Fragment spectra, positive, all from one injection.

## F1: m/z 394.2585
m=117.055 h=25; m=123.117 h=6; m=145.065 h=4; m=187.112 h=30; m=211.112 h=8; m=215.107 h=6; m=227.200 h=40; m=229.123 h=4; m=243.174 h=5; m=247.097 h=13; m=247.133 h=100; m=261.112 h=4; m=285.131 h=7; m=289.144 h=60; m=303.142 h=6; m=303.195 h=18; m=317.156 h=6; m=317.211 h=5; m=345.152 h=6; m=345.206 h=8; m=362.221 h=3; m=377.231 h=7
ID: Ion C22H36NO5+, likely [M+NH4]+ of C22H32O5; structure open. RT 644 s.
Fragment ions: m/z 117.055 C5H9O3+; m/z 123.117 C9H15+; m/z 187.112 C13H15O+; m/z 211.112 C15H15O+; m/z 215.107 C14H15O2+; m/z 227.200 C14H27O2+; m/z 243.174 C17H23O+; m/z 247.133 C15H19O3+; m/z 303.195 C19H27O3+; m/z 317.211 C20H29O3+; m/z 345.206 C21H29O4+

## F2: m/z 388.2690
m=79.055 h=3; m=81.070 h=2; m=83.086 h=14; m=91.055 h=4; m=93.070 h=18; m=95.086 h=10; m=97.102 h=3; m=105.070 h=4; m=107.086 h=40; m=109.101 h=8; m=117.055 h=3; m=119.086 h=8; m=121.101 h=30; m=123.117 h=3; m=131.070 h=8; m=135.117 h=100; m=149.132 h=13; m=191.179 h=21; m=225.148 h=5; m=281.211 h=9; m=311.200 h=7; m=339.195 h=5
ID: Ion C20H38NO6+, likely [M+NH4]+ of C20H34O6; structure open. RT 640 s.
Fragment ions: m/z 83.086 C6H11+; m/z 93.070 C7H9+; m/z 95.086 C7H11+; m/z 107.086 C8H11+; m/z 109.101 C8H13+; m/z 119.086 C9H11+; m/z 121.101 C9H13+; m/z 131.070 C6H11O3+; m/z 135.117 C10H15+; m/z 149.132 C11H17+; m/z 191.179 C14H23+; m/z 225.148 C13H21O3+; m/z 281.211 C17H29O3+

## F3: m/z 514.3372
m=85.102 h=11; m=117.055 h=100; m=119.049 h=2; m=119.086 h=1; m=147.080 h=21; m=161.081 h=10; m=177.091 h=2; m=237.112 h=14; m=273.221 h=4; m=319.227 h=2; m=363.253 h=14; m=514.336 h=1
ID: Ion C27H48NO8+, likely [M+NH4]+ of C27H44O8; structure open. RT 655 s.
Fragment ions: m/z 85.102 C6H13+; m/z 117.055 C5H9O3+; m/z 147.080 C10H11O+; m/z 161.081 C7H13O4+; m/z 237.112 C13H17O4+; m/z 273.221 C19H29O+; m/z 363.253 C22H35O4+; m/z 514.336 C27H48NO8+ (precursor)

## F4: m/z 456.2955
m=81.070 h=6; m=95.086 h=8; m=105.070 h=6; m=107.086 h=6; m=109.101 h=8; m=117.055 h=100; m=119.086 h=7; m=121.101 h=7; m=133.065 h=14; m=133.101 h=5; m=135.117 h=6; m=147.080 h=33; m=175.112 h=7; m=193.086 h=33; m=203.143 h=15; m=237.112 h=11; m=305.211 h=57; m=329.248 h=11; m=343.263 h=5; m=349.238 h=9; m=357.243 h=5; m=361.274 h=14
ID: Composition C24H42NO7+; not identified further. RT 642 s.
Fragment ions: m/z 81.070 C6H9+; m/z 95.086 C7H11+; m/z 105.070 C8H9+; m/z 107.086 C8H11+; m/z 109.101 C8H13+; m/z 117.055 C5H9O3+; m/z 119.086 C9H11+; m/z 121.101 C9H13+; m/z 133.065 C9H9O+; m/z 133.101 C10H13+; m/z 135.117 C10H15+; m/z 147.080 C10H11O+; m/z 175.112 C12H15O+; m/z 193.086 C11H13O3+; m/z 203.143 C14H19O+; m/z 237.112 C13H17O4+; m/z 305.211 C19H29O3+; m/z 329.248 C22H33O2+; m/z 343.263 C23H35O2+; m/z 349.238 C21H33O4+; m/z 357.243 C23H33O3+; m/z 361.274 C23H37O3+

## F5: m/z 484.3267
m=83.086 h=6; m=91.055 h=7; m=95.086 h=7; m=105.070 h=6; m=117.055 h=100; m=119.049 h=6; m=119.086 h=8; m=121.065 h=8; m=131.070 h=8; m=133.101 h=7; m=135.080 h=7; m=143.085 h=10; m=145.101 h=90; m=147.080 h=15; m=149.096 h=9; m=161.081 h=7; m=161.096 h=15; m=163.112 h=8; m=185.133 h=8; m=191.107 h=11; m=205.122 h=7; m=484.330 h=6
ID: Tentative composition C26H46NO7+. RT 645 s.
Fragment ions: m/z 83.086 C6H11+; m/z 91.055 C7H7+; m/z 95.086 C7H11+; m/z 105.070 C8H9+; m/z 117.055 C5H9O3+; m/z 119.049 C8H7O+; m/z 119.086 C9H11+; m/z 121.065 C8H9O+; m/z 131.070 C6H11O3+; m/z 133.101 C10H13+; m/z 135.080 C9H11O+; m/z 143.085 C11H11+; m/z 145.101 C11H13+; m/z 147.080 C10H11O+; m/z 149.096 C10H13O+; m/z 161.081 C7H13O4+; m/z 161.096 C11H13O+; m/z 163.112 C11H15O+; m/z 185.133 C14H17+; m/z 191.107 C12H15O2+; m/z 205.122 C13H17O2+; m/z 484.330 C26H46NO7+ (precursor)

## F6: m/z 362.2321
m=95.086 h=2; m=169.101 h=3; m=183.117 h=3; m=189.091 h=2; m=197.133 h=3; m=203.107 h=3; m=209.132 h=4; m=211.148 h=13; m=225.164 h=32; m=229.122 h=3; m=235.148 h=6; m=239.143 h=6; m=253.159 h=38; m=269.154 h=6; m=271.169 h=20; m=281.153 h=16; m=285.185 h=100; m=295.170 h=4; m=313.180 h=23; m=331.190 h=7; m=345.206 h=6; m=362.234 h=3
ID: Composition C21H32NO4+; not identified further. RT 642 s.
Fragment ions: m/z 211.148 C16H19+; m/z 225.164 C17H21+; m/z 235.148 C18H19+; m/z 253.159 C18H21O+; m/z 269.154 C18H21O2+; m/z 271.169 C18H23O2+; m/z 281.153 C19H21O2+; m/z 285.185 C19H25O2+; m/z 313.180 C20H25O3+; m/z 331.190 C20H27O4+; m/z 345.206 C21H29O4+; m/z 362.234 C21H32NO4+ (precursor)

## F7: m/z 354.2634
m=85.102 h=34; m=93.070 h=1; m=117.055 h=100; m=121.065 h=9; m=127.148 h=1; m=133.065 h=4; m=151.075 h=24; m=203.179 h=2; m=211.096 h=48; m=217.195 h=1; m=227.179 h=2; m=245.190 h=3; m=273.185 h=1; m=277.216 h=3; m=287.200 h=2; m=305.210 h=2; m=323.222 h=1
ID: Composition C20H36NO4+; not identified further. RT 657 s.
Fragment ions: m/z 85.102 C6H13+; m/z 117.055 C5H9O3+; m/z 121.065 C8H9O+; m/z 151.075 C9H11O2+; m/z 211.096 C11H15O4+

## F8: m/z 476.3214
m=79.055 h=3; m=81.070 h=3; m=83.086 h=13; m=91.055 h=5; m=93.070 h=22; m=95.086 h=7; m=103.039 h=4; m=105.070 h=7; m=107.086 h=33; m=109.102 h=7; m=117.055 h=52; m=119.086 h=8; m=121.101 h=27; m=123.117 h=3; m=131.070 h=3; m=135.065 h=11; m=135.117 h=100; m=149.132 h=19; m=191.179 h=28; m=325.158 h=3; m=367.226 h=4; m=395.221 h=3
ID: Ion C24H46NO8+, likely [M+NH4]+ of C24H42O8; structure open. RT 646 s.
Fragment ions: m/z 83.086 C6H11+; m/z 91.055 C7H7+; m/z 93.070 C7H9+; m/z 95.086 C7H11+; m/z 105.070 C8H9+; m/z 107.086 C8H11+; m/z 109.102 C8H13+; m/z 117.055 C5H9O3+; m/z 119.086 C9H11+; m/z 121.101 C9H13+; m/z 135.065 C5H11O4+; m/z 135.117 C10H15+; m/z 149.132 C11H17+; m/z 191.179 C14H23+

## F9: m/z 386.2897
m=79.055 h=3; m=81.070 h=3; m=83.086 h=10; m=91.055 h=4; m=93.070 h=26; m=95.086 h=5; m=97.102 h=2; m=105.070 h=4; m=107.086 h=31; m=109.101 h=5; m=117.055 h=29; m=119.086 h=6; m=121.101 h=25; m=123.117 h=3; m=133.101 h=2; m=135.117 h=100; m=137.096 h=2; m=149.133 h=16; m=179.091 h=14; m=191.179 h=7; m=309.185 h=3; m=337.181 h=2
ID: Composition C21H40NO5+; not identified further. RT 653 s.
Fragment ions: m/z 83.086 C6H11+; m/z 91.055 C7H7+; m/z 93.070 C7H9+; m/z 95.086 C7H11+; m/z 107.086 C8H11+; m/z 109.101 C8H13+; m/z 117.055 C5H9O3+; m/z 119.086 C9H11+; m/z 121.101 C9H13+; m/z 135.117 C10H15+; m/z 149.133 C11H17+; m/z 179.091 C7H15O5+; m/z 191.179 C14H23+

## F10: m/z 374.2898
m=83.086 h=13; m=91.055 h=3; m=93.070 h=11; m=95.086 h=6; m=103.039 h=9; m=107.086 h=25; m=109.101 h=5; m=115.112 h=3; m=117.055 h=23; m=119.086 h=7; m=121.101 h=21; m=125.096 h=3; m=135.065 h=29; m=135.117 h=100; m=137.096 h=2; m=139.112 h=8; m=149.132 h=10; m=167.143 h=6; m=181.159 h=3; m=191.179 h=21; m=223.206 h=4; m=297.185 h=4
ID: Composition C20H40NO5+; not identified further. RT 650 s.
Fragment ions: m/z 83.086 C6H11+; m/z 93.070 C7H9+; m/z 95.086 C7H11+; m/z 103.039 C4H7O3+; m/z 107.086 C8H11+; m/z 109.101 C8H13+; m/z 117.055 C5H9O3+; m/z 119.086 C9H11+; m/z 121.101 C9H13+; m/z 135.065 C5H11O4+; m/z 135.117 C10H15+; m/z 139.112 C9H15O+; m/z 149.132 C11H17+; m/z 167.143 C11H19O+; m/z 191.179 C14H23+

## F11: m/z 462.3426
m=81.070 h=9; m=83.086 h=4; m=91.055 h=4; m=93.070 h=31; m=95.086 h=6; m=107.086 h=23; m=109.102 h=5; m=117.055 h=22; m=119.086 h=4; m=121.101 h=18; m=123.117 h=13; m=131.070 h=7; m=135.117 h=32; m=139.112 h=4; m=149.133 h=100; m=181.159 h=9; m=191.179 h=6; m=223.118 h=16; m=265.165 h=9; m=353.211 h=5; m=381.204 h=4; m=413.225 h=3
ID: Ion C24H48NO7+, likely [M+NH4]+ of C24H44O7; structure open. Likely class: Prenol lipids. RT 648 s.
Fragment ions: m/z 81.070 C6H9+; m/z 83.086 C6H11+; m/z 93.070 C7H9+; m/z 95.086 C7H11+; m/z 107.086 C8H11+; m/z 109.102 C8H13+; m/z 117.055 C5H9O3+; m/z 121.101 C9H13+; m/z 123.117 C9H15+; m/z 131.070 C6H11O3+; m/z 135.117 C10H15+; m/z 149.133 C11H17+; m/z 181.159 C12H21O+; m/z 191.179 C14H23+; m/z 223.118 C9H19O6+; m/z 265.165 C12H25O6+

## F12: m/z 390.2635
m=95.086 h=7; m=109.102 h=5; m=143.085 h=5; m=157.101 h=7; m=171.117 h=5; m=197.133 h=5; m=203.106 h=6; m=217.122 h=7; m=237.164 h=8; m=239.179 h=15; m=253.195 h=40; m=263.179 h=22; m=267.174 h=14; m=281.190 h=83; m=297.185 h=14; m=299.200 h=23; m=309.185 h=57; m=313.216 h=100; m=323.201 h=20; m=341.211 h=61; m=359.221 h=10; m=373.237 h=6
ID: Composition C23H36NO4+; not identified further. RT 653 s.
Fragment ions: m/z 95.086 C7H11+; m/z 109.102 C8H13+; m/z 143.085 C11H11+; m/z 157.101 C12H13+; m/z 171.117 C13H15+; m/z 197.133 C15H17+; m/z 203.106 C13H15O2+; m/z 217.122 C14H17O2+; m/z 239.179 C18H23+; m/z 253.195 C19H25+; m/z 263.179 C20H23+; m/z 281.190 C20H25O+; m/z 297.185 C20H25O2+; m/z 299.200 C20H27O2+; m/z 309.185 C21H25O2+; m/z 313.216 C21H29O2+; m/z 323.201 C22H27O2+; m/z 341.211 C22H29O3+; m/z 359.221 C22H31O4+

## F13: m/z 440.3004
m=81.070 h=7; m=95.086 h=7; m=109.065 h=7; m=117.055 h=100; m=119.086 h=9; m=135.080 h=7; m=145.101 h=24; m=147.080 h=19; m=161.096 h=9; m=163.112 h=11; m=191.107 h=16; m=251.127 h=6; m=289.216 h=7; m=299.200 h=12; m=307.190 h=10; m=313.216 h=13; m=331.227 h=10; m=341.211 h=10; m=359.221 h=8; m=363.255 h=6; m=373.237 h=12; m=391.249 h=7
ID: Ion C24H42NO6+, likely [M+NH4]+ of C24H38O6; structure open. RT 644 s.
Fragment ions: m/z 81.070 C6H9+; m/z 95.086 C7H11+; m/z 109.065 C7H9O+; m/z 117.055 C5H9O3+; m/z 119.086 C9H11+; m/z 135.080 C9H11O+; m/z 145.101 C11H13+; m/z 147.080 C10H11O+; m/z 161.096 C11H13O+; m/z 163.112 C11H15O+; m/z 191.107 C12H15O2+; m/z 289.216 C19H29O2+; m/z 307.190 C18H27O4+; m/z 313.216 C21H29O2+; m/z 331.227 C21H31O3+; m/z 341.211 C22H29O3+; m/z 359.221 C22H31O4+; m/z 391.249 C23H35O5+

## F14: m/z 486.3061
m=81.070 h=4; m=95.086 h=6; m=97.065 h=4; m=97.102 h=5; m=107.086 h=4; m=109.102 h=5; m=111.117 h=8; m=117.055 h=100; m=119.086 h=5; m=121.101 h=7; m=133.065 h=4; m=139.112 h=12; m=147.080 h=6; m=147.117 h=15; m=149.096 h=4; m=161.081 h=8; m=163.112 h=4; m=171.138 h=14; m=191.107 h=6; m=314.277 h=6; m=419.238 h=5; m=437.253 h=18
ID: Ion C25H44NO8+, likely [M+NH4]+ of C25H40O8; structure open. RT 626 s.
Fragment ions: m/z 81.070 C6H9+; m/z 95.086 C7H11+; m/z 97.065 C6H9O+; m/z 97.102 C7H13+; m/z 107.086 C8H11+; m/z 109.102 C8H13+; m/z 111.117 C8H15+; m/z 117.055 C5H9O3+; m/z 119.086 C9H11+; m/z 121.101 C9H13+; m/z 139.112 C9H15O+; m/z 147.080 C10H11O+; m/z 147.117 C11H15+; m/z 149.096 C10H13O+; m/z 161.081 C7H13O4+; m/z 171.138 C10H19O2+; m/z 191.107 C12H15O2+; m/z 437.253 C24H37O7+

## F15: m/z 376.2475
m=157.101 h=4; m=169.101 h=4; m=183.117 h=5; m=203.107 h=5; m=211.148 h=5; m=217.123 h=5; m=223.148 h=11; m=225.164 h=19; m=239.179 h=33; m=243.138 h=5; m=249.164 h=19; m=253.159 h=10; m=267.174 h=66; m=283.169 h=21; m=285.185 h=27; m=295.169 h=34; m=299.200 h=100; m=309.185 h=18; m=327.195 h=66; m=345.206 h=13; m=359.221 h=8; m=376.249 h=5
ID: Composition C22H34NO4+; not identified further. RT 642 s.
Fragment ions: m/z 157.101 C12H13+; m/z 169.101 C13H13+; m/z 183.117 C14H15+; m/z 203.107 C13H15O2+; m/z 211.148 C16H19+; m/z 217.123 C14H17O2+; m/z 225.164 C17H21+; m/z 239.179 C18H23+; m/z 243.138 C16H19O2+; m/z 249.164 C19H21+; m/z 267.174 C19H23O+; m/z 283.169 C19H23O2+; m/z 285.185 C19H25O2+; m/z 295.169 C20H23O2+; m/z 299.200 C20H27O2+; m/z 309.185 C21H25O2+; m/z 327.195 C21H27O3+; m/z 345.206 C21H29O4+; m/z 376.249 C22H34NO4+ (precursor)

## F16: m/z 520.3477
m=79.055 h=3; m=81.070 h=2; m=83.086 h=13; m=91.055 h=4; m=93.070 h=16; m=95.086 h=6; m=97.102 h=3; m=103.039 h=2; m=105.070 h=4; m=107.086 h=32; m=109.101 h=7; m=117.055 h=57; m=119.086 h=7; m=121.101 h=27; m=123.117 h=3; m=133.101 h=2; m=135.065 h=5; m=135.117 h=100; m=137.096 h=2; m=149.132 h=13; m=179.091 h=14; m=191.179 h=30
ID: Ion C26H50NO9+, likely [M+NH4]+ of C26H46O9; structure open. RT 638 s.
Fragment ions: m/z 83.086 C6H11+; m/z 93.070 C7H9+; m/z 95.086 C7H11+; m/z 107.086 C8H11+; m/z 109.101 C8H13+; m/z 117.055 C5H9O3+; m/z 119.086 C9H11+; m/z 121.101 C9H13+; m/z 135.065 C5H11O4+; m/z 135.117 C10H15+; m/z 149.132 C11H17+; m/z 179.091 C7H15O5+; m/z 191.179 C14H23+

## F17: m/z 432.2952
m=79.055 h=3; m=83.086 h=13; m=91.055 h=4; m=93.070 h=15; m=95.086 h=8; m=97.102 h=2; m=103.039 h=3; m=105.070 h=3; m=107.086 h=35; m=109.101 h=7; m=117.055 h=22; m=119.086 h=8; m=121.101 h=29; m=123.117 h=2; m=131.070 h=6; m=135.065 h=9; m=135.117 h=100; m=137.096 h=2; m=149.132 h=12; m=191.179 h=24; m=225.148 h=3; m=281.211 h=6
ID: Ion C22H42NO7+, likely [M+NH4]+ of C22H38O7; structure open. RT 635 s.
Fragment ions: m/z 83.086 C6H11+; m/z 93.070 C7H9+; m/z 95.086 C7H11+; m/z 107.086 C8H11+; m/z 109.101 C8H13+; m/z 117.055 C5H9O3+; m/z 119.086 C9H11+; m/z 121.101 C9H13+; m/z 131.070 C6H11O3+; m/z 135.065 C5H11O4+; m/z 135.117 C10H15+; m/z 149.132 C11H17+; m/z 191.179 C14H23+; m/z 281.211 C17H29O3+

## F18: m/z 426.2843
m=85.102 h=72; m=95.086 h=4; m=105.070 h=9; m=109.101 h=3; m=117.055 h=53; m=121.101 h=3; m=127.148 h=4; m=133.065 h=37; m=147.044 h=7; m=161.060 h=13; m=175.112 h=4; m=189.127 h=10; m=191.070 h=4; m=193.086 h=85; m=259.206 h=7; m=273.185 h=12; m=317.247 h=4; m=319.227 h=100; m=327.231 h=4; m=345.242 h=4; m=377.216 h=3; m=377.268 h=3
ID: Ion C23H40NO6+, likely [M+NH4]+ of C23H36O6; structure open. RT 657 s.
Fragment ions: m/z 85.102 C6H13+; m/z 95.086 C7H11+; m/z 105.070 C8H9+; m/z 117.055 C5H9O3+; m/z 133.065 C9H9O+; m/z 147.044 C9H7O2+; m/z 161.060 C10H9O2+; m/z 189.127 C13H17O+; m/z 191.070 C11H11O3+; m/z 193.086 C11H13O3+; m/z 259.206 C18H27O+; m/z 319.227 C20H31O3+; m/z 345.242 C22H33O3+

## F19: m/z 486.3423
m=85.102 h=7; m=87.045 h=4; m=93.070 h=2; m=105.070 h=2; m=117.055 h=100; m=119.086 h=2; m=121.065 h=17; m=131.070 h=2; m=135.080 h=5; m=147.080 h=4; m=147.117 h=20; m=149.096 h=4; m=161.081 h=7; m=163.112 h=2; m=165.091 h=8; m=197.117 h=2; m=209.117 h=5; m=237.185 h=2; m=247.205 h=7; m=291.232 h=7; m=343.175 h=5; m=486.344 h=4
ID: Composition C26H48NO7+; not identified further. RT 653 s.
Fragment ions: m/z 85.102 C6H13+; m/z 117.055 C5H9O3+; m/z 121.065 C8H9O+; m/z 135.080 C9H11O+; m/z 147.117 C11H15+; m/z 149.096 C10H13O+; m/z 161.081 C7H13O4+; m/z 165.091 C10H13O2+; m/z 209.117 C12H17O3+; m/z 247.205 C17H27O+; m/z 291.232 C19H31O2+; m/z 343.175 C17H27O7+; m/z 486.344 C26H48NO7+ (precursor)

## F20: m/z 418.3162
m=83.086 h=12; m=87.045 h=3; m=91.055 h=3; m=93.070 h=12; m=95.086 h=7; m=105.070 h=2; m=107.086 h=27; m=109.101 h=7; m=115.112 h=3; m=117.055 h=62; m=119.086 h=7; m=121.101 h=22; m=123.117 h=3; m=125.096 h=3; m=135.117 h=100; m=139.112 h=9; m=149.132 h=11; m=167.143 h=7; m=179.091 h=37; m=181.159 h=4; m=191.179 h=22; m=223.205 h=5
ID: Ion C22H44NO6+, likely [M+NH4]+ of C22H40O6; structure open. RT 648 s.
Fragment ions: m/z 83.086 C6H11+; m/z 93.070 C7H9+; m/z 95.086 C7H11+; m/z 107.086 C8H11+; m/z 109.101 C8H13+; m/z 117.055 C5H9O3+; m/z 119.086 C9H11+; m/z 121.101 C9H13+; m/z 135.117 C10H15+; m/z 139.112 C9H15O+; m/z 149.132 C11H17+; m/z 167.143 C11H19O+; m/z 179.091 C7H15O5+; m/z 191.179 C14H23+; m/z 223.205 C15H27O+

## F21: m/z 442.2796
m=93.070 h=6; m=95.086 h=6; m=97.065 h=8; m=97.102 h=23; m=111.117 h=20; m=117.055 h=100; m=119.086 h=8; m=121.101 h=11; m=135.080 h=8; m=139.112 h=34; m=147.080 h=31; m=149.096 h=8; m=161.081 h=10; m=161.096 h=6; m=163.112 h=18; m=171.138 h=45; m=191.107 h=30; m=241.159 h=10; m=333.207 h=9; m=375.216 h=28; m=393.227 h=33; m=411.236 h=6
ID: Composition C23H40NO7+; not identified further. RT 624 s.
Fragment ions: m/z 93.070 C7H9+; m/z 95.086 C7H11+; m/z 97.065 C6H9O+; m/z 97.102 C7H13+; m/z 111.117 C8H15+; m/z 117.055 C5H9O3+; m/z 119.086 C9H11+; m/z 121.101 C9H13+; m/z 135.080 C9H11O+; m/z 139.112 C9H15O+; m/z 147.080 C10H11O+; m/z 149.096 C10H13O+; m/z 161.081 C7H13O4+; m/z 161.096 C11H13O+; m/z 163.112 C11H15O+; m/z 171.138 C10H19O2+; m/z 191.107 C12H15O2+; m/z 241.159 C17H21O+; m/z 333.207 C20H29O4+; m/z 375.216 C22H31O5+; m/z 393.227 C22H33O6+

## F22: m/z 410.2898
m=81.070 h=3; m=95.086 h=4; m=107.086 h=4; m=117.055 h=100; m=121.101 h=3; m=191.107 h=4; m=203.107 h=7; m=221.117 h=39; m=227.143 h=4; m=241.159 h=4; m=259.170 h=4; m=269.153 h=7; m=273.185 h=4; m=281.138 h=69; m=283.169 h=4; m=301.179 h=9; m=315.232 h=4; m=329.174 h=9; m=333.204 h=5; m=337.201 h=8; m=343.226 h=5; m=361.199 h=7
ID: Ion C23H40NO5+, likely [M+NH4]+ of C23H36O5; structure open. RT 629 s.
Fragment ions: m/z 117.055 C5H9O3+; m/z 203.107 C13H15O2+; m/z 221.117 C13H17O3+; m/z 281.138 C15H21O5+; m/z 337.201 C19H29O5+

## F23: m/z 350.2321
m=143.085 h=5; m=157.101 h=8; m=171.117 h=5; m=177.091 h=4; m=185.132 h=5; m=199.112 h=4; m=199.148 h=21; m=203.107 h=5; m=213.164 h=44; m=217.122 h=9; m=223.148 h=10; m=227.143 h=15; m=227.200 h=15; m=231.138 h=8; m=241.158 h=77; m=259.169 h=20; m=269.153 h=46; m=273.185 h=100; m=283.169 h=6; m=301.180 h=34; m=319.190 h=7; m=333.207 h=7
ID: Composition C20H32NO4+; not identified further. RT 636 s.
Fragment ions: m/z 143.085 C11H11+; m/z 157.101 C12H13+; m/z 171.117 C13H15+; m/z 177.091 C11H13O2+; m/z 185.132 C14H17+; m/z 199.148 C15H19+; m/z 203.107 C13H15O2+; m/z 213.164 C16H21+; m/z 217.122 C14H17O2+; m/z 223.148 C17H19+; m/z 227.200 C14H27O2+; m/z 231.138 C15H19O2+; m/z 241.158 C17H21O+; m/z 259.169 C17H23O2+; m/z 269.153 C18H21O2+; m/z 273.185 C18H25O2+; m/z 283.169 C19H23O2+; m/z 301.180 C19H25O3+; m/z 319.190 C19H27O4+; m/z 333.207 C20H29O4+

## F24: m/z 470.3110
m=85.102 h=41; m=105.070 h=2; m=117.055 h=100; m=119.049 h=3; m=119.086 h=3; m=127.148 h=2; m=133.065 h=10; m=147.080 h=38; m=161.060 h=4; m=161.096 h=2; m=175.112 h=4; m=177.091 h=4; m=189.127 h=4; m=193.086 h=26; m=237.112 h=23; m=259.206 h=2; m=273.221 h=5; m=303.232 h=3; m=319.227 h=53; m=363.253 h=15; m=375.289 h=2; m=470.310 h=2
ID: Composition C25H44NO7+; not identified further. RT 655 s.
Fragment ions: m/z 85.102 C6H13+; m/z 117.055 C5H9O3+; m/z 133.065 C9H9O+; m/z 147.080 C10H11O+; m/z 193.086 C11H13O3+; m/z 237.112 C13H17O4+; m/z 273.221 C19H29O+; m/z 319.227 C20H31O3+; m/z 363.253 C22H35O4+; m/z 470.310 C25H44NO7+ (precursor)

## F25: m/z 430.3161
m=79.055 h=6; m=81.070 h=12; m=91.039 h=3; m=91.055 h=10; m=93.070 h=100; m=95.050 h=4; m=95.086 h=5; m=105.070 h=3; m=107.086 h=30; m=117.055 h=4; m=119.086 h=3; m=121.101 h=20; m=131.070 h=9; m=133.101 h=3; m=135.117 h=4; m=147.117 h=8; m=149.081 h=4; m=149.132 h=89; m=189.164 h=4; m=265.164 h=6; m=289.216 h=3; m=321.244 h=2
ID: Ion C23H44NO6+, likely [M+NH4]+ of C23H40O6; structure open. RT 658 s.
Fragment ions: m/z 79.055 C6H7+; m/z 81.070 C6H9+; m/z 91.055 C7H7+; m/z 93.070 C7H9+; m/z 95.050 C6H7O+; m/z 95.086 C7H11+; m/z 107.086 C8H11+; m/z 117.055 C5H9O3+; m/z 121.101 C9H13+; m/z 131.070 C6H11O3+; m/z 147.117 C11H15+; m/z 149.132 C11H17+; m/z 265.164 C12H25O6+

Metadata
Source given for the study: environmental samples
Instrument: Q Exactive
Preparation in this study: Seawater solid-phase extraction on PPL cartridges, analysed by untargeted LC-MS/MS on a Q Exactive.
Material: coastal sea water DOM
Extract: PPL solid-phase extraction
Study: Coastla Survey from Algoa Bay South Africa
